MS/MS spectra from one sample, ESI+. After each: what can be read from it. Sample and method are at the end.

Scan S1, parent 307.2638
79.0527 39
81.0701 151 C6H9+
83.0856 51 C6H11+
95.0855 294 C7H11+
96.0885 37
97.1010 41 C7H13+
109.1002 184
119.0854 32 C9H11+
123.1171 48 C9H15+
131.0880 29
133.0937 27
135.1133 26
137.1331 98 C10H17+
147.1178 52 C11H15+
151.1488 49 C11H19+
153.0890 24
165.1608 29
167.1058 26 C10H15O2+
173.1379 48
175.1527 33
179.1835 55
182.1213 24
191.1487 31
195.1408 47
201.1642 40
207.1740 50 C14H23O+
209.1541 54 C13H21O2+
219.1688 26
223.1709 67
237.1853 80 C15H25O2+
251.2007 48 C16H27O2+
265.2218 26
271.2446 92
289.2513 95
305.2454 26
307.2639 999 precursor
Assignment: Composition C20H35O2+; not identified further. Estimated probability 1.00. It comes off at 9.9 min.

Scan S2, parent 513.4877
81.0694 38
83.0842 50
85.1010 73 C6H13+
89.0565 18
95.0839 43
97.1018 34
99.1165 31
100.1185 12
109.1020 61 C8H13+
123.1195 46
125.1329 13
137.1324 12
139.1483 22
153.1670 11
165.1653 13
171.1333 10
203.1307 10
205.1783 10
221.2274 55 C16H29+
222.2289 10
239.2369 999 C16H31O+
240.2421 101
241.2357 12
246.0717 12
257.2483 654 C16H33O2+
258.2513 84
275.2581 191 C16H35O3+
276.2636 66
277.2696 13
385.2458 11
385.2916 12
413.1167 12
465.2397 14
478.3209 14
511.2814 62
Assignment: Composition C32H65O4+; not identified further. Likely class: Fatty Acyls. Estimated probability 1.00. It comes off at 10.0 min.

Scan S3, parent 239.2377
81.0693 350 C6H9+
82.0730 59
83.0856 236 C6H11+
84.0847 32
85.0643 38
85.1012 999 C6H13+
86.0823 45
86.1042 46
95.0859 699 C7H11+
96.0870 74
97.1009 255 C7H13+
99.0794 41
99.1160 221 C7H15+
109.1013 380 C8H13+
110.1062 33
111.1186 55
117.9180 41
123.1148 359
127.1475 65 C9H19+
130.0964 33
137.1342 128
138.1293 36
141.1644 28
151.1460 65
155.1793 63 C11H23+
156.1839 38
156.9960 29
158.9859 67
165.1590 30
167.0872 30
180.1800 36
198.0161 24
205.0411 24
221.2293 72
Assignment: Composition C16H31O+; not identified further. Estimated probability 1.00. It comes off at 10.0 min.

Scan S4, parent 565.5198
81.0696 43 C6H9+
83.0855 55 C6H11+
85.1017 40
95.0847 65 C7H11+
97.1010 52 C7H13+
109.1012 48 C8H13+
111.1165 30
121.1017 78 C9H13+
123.1184 50
125.0951 41
129.0913 32
135.1165 102 C10H15+
139.1119 46 C9H15O+
143.1059 39
149.1322 76 C11H17+
153.1271 38
157.1225 27
163.1474 46 C12H19+
165.1640 28
167.1459 46
171.1371 37
177.1637 42 C13H21+
181.1587 43 C12H21O+
185.1546 56 C11H21O2+
191.1790 26
195.1754 43 C13H23O+
199.1692 42 C12H23O2+
247.2421 168 C18H31+
265.2531 999 C18H33O+
266.2572 175
283.2637 851 C18H35O2+
284.2675 140
529.4970 161 C36H65O2+
530.5049 42
547.5091 153 C36H67O3+
548.5098 32
Assignment: Composition C36H69O4+; not identified further. Likely class: Fatty Acyls. Estimated probability 1.00. It comes off at 10.2 min.

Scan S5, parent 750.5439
79.0536 32
83.0841 44
109.1059 34
111.1219 39
125.1310 46
132.0903 32
145.1060 55
173.0225 32
184.0732 999 C5H15NO4P+
185.0777 65
359.2555 191
360.2631 57
364.2569 40
387.2890 99 C25H39O3+
392.2973 137
460.6968 33
466.3248 49
482.2625 33
579.9522 42
605.5552 40
609.5254 124 C41H69O3+
610.5256 88
611.4810 58 C36H68O5P+
611.5438 224
612.5221 109
613.5396 43
647.1870 43
695.5948 36
733.5306 32
746.5519 55
746.6129 37
747.4951 57
747.5737 230
748.5513 139
748.5944 64
750.5428 371 precursor
Assignment: Composition C43H77NO7P+; not identified further. Likely class: Glycerophospholipids. Estimated probability 0.94. It comes off at 10.7 min.

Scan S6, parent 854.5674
86.0962 77 C5H12N+
145.1044 33
146.9826 453 C2H5NaO4P+
184.0732 732
186.0799 40
187.0165 70
242.2839 37 C16H36N+
264.0518 37
319.9362 54
432.9414 36
467.2559 44
599.5462 48
649.5245 62
650.5392 54
651.5341 73
671.5043 468 C45H67O4+
672.5046 249
673.5141 312
674.2295 36
674.4984 68
675.5283 47
795.4186 47
795.4871 313
795.7190 37
796.4965 78
797.5043 115
798.5244 69
807.9935 71
809.0264 180
833.5618 38
850.5902 56
851.0309 48
851.4147 38
851.5328 77
852.5093 63
854.5715 999 precursor
Assignment: Composition C48H82NNaO8P+; not identified further. Estimated probability 0.97. It comes off at 11.0 min.

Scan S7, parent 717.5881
86.0989 18
87.0492 15
117.0541 11
117.0890 34
125.0006 21
135.1113 11
175.1315 44
176.1404 20
184.0350 25
184.0741 999 C5H15NO4P+
185.0794 41
186.1301 13
214.1451 19
235.0981 11
244.1709 26
282.2823 14
302.7023 12
313.2008 18
331.7294 13
359.2127 15
418.8035 11
433.2033 12
563.3644 19
575.4675 18
575.5164 22
576.5314 17
595.5172 16
715.5779 15
715.9041 11
717.5901 277 precursor
Assignment: Lipid: SM 35:1;O2 (C40H81N2O6P, [M+H]+). Only the total of carbons and double bonds is known. It comes off at 11.2 min.

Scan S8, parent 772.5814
79.0538 24
93.0712 12
125.0004 24
170.0564 12
184.0734 999 C5H15NO4P+
185.0800 36
186.0790 15
253.2320 11
257.1669 11
341.3047 18
510.3636 13
526.3221 12
627.5430 94
628.5441 87 C37H75NO4P+
629.5289 32
768.5587 29
769.5597 54
770.5642 178
772.5851 143 precursor
Assignment: Best ion formula, uncertain: C43H83NO8P+. It comes off at 11.3 min.

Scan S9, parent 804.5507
86.0966 90 C5H12N+
107.0865 12
124.9999 24
146.9814 175 C2H5NaO4P+
164.9929 14
184.0741 999
185.0750 63
185.1340 11
186.0755 13
239.2394 13
301.1498 12
313.2723 24
314.2820 17
337.2788 16
413.2645 41
441.2327 25
451.3893 18
478.3271 28
489.2412 23
526.3317 22
599.5001 68 C37H68NaO4+
600.5039 34
601.5135 14
621.4828 384
622.4875 132
623.4981 20
625.5261 20
745.3525 12
745.4794 267 C41H71NaO8P+
746.4830 118
747.4849 38
749.5046 28
782.5563 15
801.6099 12
802.5467 11
804.5514 939 precursor
Assignment: Composition C44H80NNaO8P+; not identified further. Likely class: Glycerophospholipids. Estimated probability 0.98. It comes off at 11.3 min.

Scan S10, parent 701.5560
124.9983 30
184.0364 32
184.0732 999 C5H15NO4P+
185.0758 54
186.0761 12
561.5192 27
698.4540 77
698.9570 58
699.4615 25
701.5596 119 precursor
Assignment: Likely formula C39H77N2O6P ([M+H]+, ion C39H78N2O6P+). Estimated probability 0.97. It comes off at 11.5 min.

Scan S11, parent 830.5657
86.0966 149 C5H12N+
93.0947 26
124.1223 22
146.9810 437 C2H5NaO4P+
184.0740 507
185.0776 57
250.0531 34
284.0014 35
316.2112 22 C16H30NO5+
342.3070 29
407.2358 23
441.3204 29
478.3241 25
489.2360 50 C25H39NaO6P+
490.2418 29
625.5229 88
626.5002 41
627.5366 42 C41H71O4+
647.5019 325
648.5078 98
649.4691 36
649.5200 250 C43H69O4+
649.7758 23
650.5204 167
651.5447 27 C38H77NaO4P+
652.5325 35
691.6630 24
771.4960 249 C43H73NaO8P+
772.4967 122
773.5026 173
774.5057 74
774.7672 24
775.5142 50
828.5571 83
828.6082 39
830.5681 999 precursor
Assignment: Composition C46H82NNaO8P+; not identified further. Likely class: Glycerophospholipids. Estimated probability 0.94. It comes off at 11.8 min.

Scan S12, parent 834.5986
86.0960 20
124.9991 17
146.9820 97
165.1195 15
175.1321 17
184.0458 42
184.0738 999 C5H15NO4P+
185.0780 69
186.1133 13
221.0678 29
267.2571 21
341.3050 25
342.3025 13
478.3452 12
625.5346 12
633.4362 13
647.4963 35
648.5108 20
649.5215 16
650.5161 14
651.4478 12
651.5157 36
653.5502 18
736.0488 13
768.5703 12
771.4978 16
772.4781 22
773.4976 28
774.5200 30
830.5638 47
831.5106 15
831.5779 83
832.3209 13
832.5139 12
832.5856 146
834.5985 196 precursor
Assignment: Lipid PC 40:6 (C48H84NO8P, [M+H]+); chains and positions are not fixed. Estimated probability 0.92. It comes off at 12.4 min.

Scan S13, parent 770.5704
83.0837 32
85.1055 33
87.0435 41 C4H7O2+
93.0672 52
109.1026 32
120.9643 42
163.1521 57
164.0085 71
177.1639 32
184.0763 315 C12H10NO+
212.0358 33
267.2712 37
289.2502 32
332.2972 64
341.3077 60
364.2970 34
605.5444 39
626.5098 36
627.5223 87
628.5515 74
629.3416 37
629.4731 44
629.5486 999 C41H73O4+
630.5544 342
631.5535 199
632.5607 90
706.6110 48
725.5156 31
727.4656 48
732.4993 38
766.5303 39
766.5781 32
767.5408 155
768.5289 89
768.6074 66
770.5707 607 precursor
Assignment: Composition C43H81NO8P+; not identified further. Likely class: Glycerophospholipids. Estimated probability 1.00. It comes off at 13.2 min.

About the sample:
Organism or sample type: Mus musculus
Instrument: Bruker impact HD (Q-TOF)
Preparation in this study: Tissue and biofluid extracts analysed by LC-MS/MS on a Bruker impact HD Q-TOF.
Study design: Metabolomics of maternal and fetal tissues and biofluids in a mouse maternal immune stimulation (MIA) model at embryonic day 17.5. Dams were injected with saline or poly(I:C), and many organs were sampled to study the fetomaternal metabolome and the microbiome's role.
Time: embryonic day 17.5
Material: maternal small intestine
Treatment: poly(I:C) (maternal immune stimulation)
Project: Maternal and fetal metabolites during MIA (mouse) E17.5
